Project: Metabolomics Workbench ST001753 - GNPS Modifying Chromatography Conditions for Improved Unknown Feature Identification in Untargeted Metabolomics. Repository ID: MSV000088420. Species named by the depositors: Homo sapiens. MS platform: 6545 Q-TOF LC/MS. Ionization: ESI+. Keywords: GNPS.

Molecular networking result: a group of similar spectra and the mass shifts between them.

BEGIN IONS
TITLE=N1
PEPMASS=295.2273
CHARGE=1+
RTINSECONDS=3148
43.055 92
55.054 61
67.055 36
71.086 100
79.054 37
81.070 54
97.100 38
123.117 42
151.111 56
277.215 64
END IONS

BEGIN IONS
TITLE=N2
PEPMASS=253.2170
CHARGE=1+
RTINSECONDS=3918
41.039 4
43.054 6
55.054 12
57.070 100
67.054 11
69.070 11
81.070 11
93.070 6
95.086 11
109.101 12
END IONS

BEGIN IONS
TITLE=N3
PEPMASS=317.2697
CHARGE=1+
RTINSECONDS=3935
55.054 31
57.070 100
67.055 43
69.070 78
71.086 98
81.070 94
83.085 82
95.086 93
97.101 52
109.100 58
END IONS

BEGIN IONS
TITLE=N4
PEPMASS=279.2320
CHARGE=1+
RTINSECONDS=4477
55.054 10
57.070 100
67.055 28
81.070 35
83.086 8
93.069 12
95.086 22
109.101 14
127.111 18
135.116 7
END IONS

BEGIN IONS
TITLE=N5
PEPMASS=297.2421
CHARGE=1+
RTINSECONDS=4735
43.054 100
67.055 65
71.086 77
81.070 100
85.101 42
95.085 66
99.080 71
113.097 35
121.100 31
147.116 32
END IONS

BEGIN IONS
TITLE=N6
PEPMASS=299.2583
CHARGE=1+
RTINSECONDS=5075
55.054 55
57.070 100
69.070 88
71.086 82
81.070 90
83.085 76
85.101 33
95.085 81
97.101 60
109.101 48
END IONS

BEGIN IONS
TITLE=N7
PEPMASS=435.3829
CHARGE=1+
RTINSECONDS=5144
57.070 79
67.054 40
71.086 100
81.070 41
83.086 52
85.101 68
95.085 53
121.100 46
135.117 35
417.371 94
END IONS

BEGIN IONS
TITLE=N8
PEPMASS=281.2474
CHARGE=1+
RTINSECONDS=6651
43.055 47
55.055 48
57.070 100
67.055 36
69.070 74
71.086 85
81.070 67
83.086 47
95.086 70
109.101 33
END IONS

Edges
N8 to N3: +36.022, +H4O2
N6 to N3: +18.011, +H2O
N8 to N5: +15.995, +O
N2 to N8: +28.030, +C2H4
N4 to N8: +2.015, +H2
N8 to N1: +13.980, +O -H2
N8 to N7: +154.136, +C10H18O

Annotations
N3: Tentative: 9,10-Dihydroxystearic acid (C18H36O4, [M+H]+), CCCCCCCCC(O)C(O)CCCCCCCC(=O)O, or a close isomer. Lipid shorthand: FA 18:0;O2. Chain, branch and double-bond positions are not determined. (Fatty Acyls)
N8: Composition C18H33O2+; not identified further. Likely class: Fatty Acyls.
N6: Likely formula C18H34O3 ([M+H]+, ion C18H35O3+). Likely class: Fatty Acyls.
N5: Composition C18H33O3+; not identified further. Likely class: Fatty Acyls. (p = 1.00)
N2: Composition C16H29O2+; not identified further.
N4: Composition C18H31O2+; not identified further. (p = 1.00)
N1: Composition C18H31O3+; not identified further.
N7: Formula only (level 4): ion C28H51O3+; adduct uncertain.
